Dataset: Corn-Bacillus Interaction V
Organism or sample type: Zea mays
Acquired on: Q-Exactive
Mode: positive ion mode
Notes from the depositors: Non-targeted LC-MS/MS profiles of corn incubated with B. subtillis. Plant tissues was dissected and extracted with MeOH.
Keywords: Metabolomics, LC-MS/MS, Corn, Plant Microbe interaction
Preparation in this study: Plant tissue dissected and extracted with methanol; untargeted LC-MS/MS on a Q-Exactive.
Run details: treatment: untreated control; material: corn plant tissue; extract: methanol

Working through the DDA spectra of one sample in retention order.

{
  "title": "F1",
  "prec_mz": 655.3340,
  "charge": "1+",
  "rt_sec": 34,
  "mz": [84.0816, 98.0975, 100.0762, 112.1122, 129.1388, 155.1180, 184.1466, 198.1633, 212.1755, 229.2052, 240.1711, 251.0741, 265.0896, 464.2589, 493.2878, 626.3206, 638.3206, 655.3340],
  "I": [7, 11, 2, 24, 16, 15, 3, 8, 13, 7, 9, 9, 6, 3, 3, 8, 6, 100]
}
Ion C34H47N4O9+, likely [M+H]+ of C34H46N4O9; structure open.
Peak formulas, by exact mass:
- 655.3340 C34H47N4O9+ precursor
- 240.1711 C12H22N3O2+
- 212.1755 C11H22N3O+
- 155.1180 C8H15N2O+
- 129.1388 C7H17N2+
- 112.1122 C7H14N+
- 100.0762 C5H10NO+
- 98.0975 C6H12N+
- 84.0816 C5H10N+

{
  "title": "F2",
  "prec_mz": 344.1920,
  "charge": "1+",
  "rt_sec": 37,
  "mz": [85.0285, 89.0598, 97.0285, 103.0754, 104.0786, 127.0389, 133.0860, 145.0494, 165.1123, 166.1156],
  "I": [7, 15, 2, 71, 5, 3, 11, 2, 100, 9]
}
Ion C13H30NO9+, likely [M+NH4]+ of C13H26O9; structure open. Class: Organooxygen compounds.
Peak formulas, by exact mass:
- 165.1123 C7H17O4+
- 133.0860 C6H13O3+
- 103.0754 C5H11O2+
- 89.0598 C4H9O2+
- 85.0285 C4H5O2+
Structure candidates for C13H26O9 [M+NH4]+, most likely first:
- COCCOCCOCCOC1OC(CO)C(O)C(O)C1O (in silico), p=0.20
- not listed, p=0.80

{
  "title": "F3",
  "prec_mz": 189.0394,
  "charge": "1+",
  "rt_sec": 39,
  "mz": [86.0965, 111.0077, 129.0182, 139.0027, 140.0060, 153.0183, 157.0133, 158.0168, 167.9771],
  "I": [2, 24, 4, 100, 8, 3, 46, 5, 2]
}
Ion C7H9O6+, likely [M+H]+ of C7H8O6; structure open. Class: Carboxylic acids and derivatives.
Peak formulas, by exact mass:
- 157.0133 C6H5O5+ loss of CH4O
- 111.0077 C5H3O3+ loss of C2H6O3
Structure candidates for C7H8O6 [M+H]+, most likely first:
- 2-(methoxycarbonylmethyl)but-2-enedioic acid, COC(=O)CC(=CC(=O)O)C(=O)O, p=0.21
- 3-(methoxycarbonyl)pent-2-enedioic acid, COC(=O)C(=CC(=O)O)CC(=O)O, p=0.10
- not listed, p=0.69

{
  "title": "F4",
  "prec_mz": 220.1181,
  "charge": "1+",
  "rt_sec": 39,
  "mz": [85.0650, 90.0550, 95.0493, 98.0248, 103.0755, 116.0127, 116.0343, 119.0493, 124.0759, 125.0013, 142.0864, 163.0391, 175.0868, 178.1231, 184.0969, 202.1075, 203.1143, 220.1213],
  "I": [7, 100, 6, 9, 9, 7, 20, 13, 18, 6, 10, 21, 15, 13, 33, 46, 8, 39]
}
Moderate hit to pantothenic acid, CC(C)(CO)C(O)C(=O)NCCC(=O)O; C9H17NO5 as [M+H]+. The formula is firmer than the structure. Belongs to Organic oxygen compounds > Organooxygen compounds.
Peak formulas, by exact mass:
- 202.1075 C9H16NO4+ loss of H2O
- 184.0969 C9H14NO3+ loss of 2 H2O
- 142.0864 C7H12NO2+ loss of C2H6O3
- 124.0759 C7H10NO+ loss of C2H8O4
- 116.0343 C4H6NO3+
- 103.0755 C5H11O2+
- 95.0493 C6H7O+
- 90.0550 C3H8NO2+
- 85.0650 C5H9O+

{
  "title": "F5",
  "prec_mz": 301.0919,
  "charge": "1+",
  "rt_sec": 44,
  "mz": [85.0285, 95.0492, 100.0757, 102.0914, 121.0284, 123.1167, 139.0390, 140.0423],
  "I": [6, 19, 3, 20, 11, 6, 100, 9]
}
Ion C13H17O8+, likely [M+H]+ of C13H16O8; structure open. Class: Organooxygen compounds.
Peak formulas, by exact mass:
- 139.0390 C7H7O3+
- 123.1167 C9H15+
- 121.0284 C7H5O2+
- 95.0492 C6H7O+
- 85.0285 C4H5O2+
Structure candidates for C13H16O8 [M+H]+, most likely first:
- Benzoic acid + 1O, O-Hex, O=C(O)c1ccc(OC2OC(CO)C(O)C(O)C2O)cc1, p=0.10
- 1-(4-Hydroxybenzoyl)glucose, O=C(OC1OC(CO)C(O)C(O)C1O)c1ccc(O)cc1, p=0.09
- not listed, p=0.81

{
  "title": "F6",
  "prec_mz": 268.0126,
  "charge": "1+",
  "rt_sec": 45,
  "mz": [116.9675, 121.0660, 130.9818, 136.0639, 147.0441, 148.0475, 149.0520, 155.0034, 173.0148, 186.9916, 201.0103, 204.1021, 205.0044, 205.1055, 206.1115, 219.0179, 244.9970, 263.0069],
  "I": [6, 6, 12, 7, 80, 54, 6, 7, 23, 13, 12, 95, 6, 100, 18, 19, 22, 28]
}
No confident match or formula.

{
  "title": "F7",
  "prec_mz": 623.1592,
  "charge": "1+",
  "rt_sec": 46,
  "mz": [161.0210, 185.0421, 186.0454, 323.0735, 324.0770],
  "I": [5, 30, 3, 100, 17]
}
Ion formula C26H32NaO16+; adduct and structure open. Class: Organooxygen compounds.
Peak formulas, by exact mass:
- 323.0735 C13H16NaO8+
- 185.0421 C6H10NaO5+
- 161.0210 C7H6NaO3+

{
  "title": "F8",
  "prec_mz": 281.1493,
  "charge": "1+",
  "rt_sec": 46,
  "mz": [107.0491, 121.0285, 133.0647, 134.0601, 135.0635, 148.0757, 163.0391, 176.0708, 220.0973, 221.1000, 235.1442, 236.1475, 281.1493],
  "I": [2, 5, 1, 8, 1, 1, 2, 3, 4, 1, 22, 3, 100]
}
Best ion formula, uncertain: C14H21N2O4+. Class: Carboxylic acids and derivatives.
Peak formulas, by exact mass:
- 281.1493 C14H21N2O4+ precursor
- 235.1442 C13H19N2O2+ loss of CH2O2
- 220.0973 C12H14NO3+ loss of C2H7NO
- 176.0708 C10H10NO2+
- 163.0391 C9H7O3+
- 134.0601 C8H8NO+
- 133.0647 C9H9O+
- 121.0285 C7H5O2+
- 107.0491 C7H7O+
Structure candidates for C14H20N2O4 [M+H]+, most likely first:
- CCC(C)C(N=Cc1c(CO)cnc(C)c1O)C(=O)O, p=0.17
- Val-Tyr, CC(C)C(N)C(=O)NC(Cc1ccc(O)cc1)C(=O)O, p=0.03
- not listed, p=0.80
